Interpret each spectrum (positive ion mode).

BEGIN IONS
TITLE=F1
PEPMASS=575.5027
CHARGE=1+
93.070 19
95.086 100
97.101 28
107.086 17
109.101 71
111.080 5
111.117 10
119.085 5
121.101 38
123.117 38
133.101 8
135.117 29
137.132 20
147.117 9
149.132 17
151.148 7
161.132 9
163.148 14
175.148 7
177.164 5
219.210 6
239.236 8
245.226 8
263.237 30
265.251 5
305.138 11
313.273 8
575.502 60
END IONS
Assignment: Ion C37H67O4+, likely [M+H-H2O]+ of C37H68O5; structure open. Retention time: 3459 s.

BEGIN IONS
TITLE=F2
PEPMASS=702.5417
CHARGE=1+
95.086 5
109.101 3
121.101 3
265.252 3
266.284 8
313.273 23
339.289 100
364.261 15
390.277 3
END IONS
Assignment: Ion C39H77NO7P+, likely [M+H]+ of C39H76NO7P; structure open. Retention time: 3368 s.

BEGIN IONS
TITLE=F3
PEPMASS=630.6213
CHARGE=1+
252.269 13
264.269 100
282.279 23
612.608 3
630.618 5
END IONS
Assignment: Cer 18:1;O2/24:1, C42H81NO3, [M+H-H2O]+; ceramide by its class-specific fragments. Retention time: 3494 s.

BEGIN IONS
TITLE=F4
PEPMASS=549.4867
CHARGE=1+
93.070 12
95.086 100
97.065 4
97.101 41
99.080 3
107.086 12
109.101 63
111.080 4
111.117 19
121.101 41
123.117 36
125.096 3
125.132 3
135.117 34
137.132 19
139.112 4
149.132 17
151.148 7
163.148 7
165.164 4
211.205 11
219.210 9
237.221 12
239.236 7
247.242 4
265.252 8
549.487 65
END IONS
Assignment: Ion C35H65O4+, likely [M+H-H2O]+ of C35H66O5; structure open. Retention time: 3422 s.

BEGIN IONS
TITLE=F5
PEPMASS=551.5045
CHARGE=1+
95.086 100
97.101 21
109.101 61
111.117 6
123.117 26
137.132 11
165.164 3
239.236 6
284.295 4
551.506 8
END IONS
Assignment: Ion formula C35H67O4+; adduct and structure open. Retention time: 3310 s.

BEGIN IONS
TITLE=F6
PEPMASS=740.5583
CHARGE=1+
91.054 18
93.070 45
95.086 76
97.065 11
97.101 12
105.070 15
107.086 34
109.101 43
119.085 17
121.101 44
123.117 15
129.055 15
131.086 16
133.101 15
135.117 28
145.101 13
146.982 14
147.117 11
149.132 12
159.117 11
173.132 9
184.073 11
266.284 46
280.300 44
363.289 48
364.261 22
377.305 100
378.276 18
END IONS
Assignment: Ion formula C42H79NO7P+; adduct and structure open. Retention time: 3410 s.

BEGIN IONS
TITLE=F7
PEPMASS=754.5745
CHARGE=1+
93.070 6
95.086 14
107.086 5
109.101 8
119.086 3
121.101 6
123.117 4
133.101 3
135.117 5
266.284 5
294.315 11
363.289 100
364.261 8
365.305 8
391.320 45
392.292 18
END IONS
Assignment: Ion formula C43H81NO7P+; adduct and structure open. Class: Glycerophospholipids. Retention time: 3479 s.

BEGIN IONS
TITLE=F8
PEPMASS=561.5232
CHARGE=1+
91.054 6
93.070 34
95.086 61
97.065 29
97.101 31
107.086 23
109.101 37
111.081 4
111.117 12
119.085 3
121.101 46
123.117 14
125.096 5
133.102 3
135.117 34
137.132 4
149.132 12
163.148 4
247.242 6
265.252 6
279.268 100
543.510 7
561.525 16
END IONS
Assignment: Tentative composition C37H69O3+. Retention time: 3378 s.

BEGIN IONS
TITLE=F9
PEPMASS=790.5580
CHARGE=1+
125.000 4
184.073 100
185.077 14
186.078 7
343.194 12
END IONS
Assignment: Ion C42H81NO10P+, likely [M+H]+ of C42H80NO10P; structure open. Class: Glycerophospholipids. Retention time: 3419 s.

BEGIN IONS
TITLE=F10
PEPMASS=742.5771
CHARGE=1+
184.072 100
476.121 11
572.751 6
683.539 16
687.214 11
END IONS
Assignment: [M+H]+ of PC O-34:3, C42H80NO7P (rule-based lipid annotation). Retention time: 3321 s.

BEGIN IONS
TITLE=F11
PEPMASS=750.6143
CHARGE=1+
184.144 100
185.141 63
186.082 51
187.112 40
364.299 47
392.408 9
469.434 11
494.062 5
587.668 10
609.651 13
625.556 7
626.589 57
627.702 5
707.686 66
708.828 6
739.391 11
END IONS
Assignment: No confident match or formula. Retention time: 3391 s.

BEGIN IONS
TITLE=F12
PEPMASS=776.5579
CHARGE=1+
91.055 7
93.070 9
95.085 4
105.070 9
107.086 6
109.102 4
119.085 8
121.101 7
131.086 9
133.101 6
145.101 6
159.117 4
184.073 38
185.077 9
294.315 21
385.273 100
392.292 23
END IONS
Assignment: Ion formula C45H79NO7P+; adduct and structure open. Retention time: 3373 s.

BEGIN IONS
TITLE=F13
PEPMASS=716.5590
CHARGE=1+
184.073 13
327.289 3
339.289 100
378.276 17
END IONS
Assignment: Ion formula C40H79NO7P+; adduct and structure open. Retention time: 3441 s.

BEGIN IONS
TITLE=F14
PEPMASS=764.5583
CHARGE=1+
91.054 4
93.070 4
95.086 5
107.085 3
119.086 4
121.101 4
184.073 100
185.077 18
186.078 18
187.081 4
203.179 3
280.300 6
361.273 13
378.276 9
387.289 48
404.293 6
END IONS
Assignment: ether phosphatidylcholine; PC O-36:6; C44H78NO7P; [M+H]+. Retention time: 3336 s.

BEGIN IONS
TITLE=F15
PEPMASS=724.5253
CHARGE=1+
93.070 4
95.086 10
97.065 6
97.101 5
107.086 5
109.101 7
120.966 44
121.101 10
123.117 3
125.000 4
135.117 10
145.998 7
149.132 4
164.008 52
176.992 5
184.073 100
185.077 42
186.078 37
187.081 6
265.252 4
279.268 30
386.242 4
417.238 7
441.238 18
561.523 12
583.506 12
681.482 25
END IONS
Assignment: Ion formula C39H76NNaO7P+; adduct and structure open. Class: Glycerophospholipids. Retention time: 3385 s.

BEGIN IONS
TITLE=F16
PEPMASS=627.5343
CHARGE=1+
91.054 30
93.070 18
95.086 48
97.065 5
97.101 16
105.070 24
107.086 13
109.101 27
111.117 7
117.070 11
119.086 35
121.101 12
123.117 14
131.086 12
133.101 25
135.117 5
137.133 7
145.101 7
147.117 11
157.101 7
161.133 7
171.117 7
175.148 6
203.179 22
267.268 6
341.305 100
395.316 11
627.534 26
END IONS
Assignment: Ion C41H71O4+, likely [M+H-H2O]+ of C41H72O5; structure open. Retention time: 3306 s.

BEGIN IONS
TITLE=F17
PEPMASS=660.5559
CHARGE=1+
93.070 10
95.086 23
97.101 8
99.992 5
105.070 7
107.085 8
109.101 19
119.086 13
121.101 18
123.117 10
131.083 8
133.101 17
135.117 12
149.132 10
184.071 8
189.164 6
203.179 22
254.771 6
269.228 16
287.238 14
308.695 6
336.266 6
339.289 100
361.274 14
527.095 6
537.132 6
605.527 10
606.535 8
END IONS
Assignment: Tentative composition C41H74NO5+. Retention time: 3461 s.

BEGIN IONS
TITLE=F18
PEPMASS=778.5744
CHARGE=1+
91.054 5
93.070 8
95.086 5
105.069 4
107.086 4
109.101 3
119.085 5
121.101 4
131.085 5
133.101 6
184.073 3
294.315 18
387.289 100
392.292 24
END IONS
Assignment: Ion formula C45H81NO7P+; adduct and structure open. Class: Glycerophospholipids. Retention time: 3476 s.

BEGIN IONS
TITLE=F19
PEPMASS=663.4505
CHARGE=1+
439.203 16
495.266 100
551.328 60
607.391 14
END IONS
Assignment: Tris(2,4-di-tert-butylphenyl)phosphate, C42H63O4P, [M+H]+, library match (level 2). SMILES CC(C)(C)c1ccc(OP(=O)(Oc2ccc(C(C)(C)C)cc2C(C)(C)C)Oc2ccc(C(C)(C)C)cc2C(C)(C)C)c(C(C)(C)C)c1. Retention time: 3427 s.

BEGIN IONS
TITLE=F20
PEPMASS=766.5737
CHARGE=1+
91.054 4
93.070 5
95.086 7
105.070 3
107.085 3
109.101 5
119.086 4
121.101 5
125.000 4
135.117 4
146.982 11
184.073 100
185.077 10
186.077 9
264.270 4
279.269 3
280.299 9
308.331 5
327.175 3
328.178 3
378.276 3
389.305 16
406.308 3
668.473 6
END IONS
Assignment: Ion formula C44H81NO7P+; adduct and structure open. Class: Glycerophospholipids. Retention time: 3456 s.

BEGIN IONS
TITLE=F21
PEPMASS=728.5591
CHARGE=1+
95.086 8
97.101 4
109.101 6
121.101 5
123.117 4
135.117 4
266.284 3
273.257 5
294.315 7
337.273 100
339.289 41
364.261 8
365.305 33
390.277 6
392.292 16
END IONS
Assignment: Ion C41H79NO7P+, likely [M+H]+ of C41H78NO7P; structure open. Class: Glycerophospholipids. Retention time: 3450 s.

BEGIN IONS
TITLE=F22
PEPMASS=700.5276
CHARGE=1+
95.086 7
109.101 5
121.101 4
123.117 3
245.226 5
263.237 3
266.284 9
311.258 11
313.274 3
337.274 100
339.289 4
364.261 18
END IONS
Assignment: [M+H]+ of PE O-34:3, C39H74NO7P; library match, given at the level the spectrum supports. Retention time: 3297 s.

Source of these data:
Species: Homo sapiens
Mass spectrometer: LTQ Orbitrap Velos
Study design: Human Calu-3 lung cells were infected with pandemic H1N1 influenza virus (Cal04) or mock-infected, and lipids were profiled over a time course. Five biological replicates per condition and time point were collected.
Preparation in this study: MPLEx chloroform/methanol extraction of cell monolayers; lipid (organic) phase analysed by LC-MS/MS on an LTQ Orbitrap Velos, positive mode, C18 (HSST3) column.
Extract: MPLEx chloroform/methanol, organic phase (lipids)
Time: 12 h
Material: cultured lung cells, lipid extract
Method: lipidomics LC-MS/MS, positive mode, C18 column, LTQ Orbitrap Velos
Treatment: mock infection
Strain: Calu-3
Project: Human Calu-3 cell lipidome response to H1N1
Tags: omics, lipidomics, H7N9
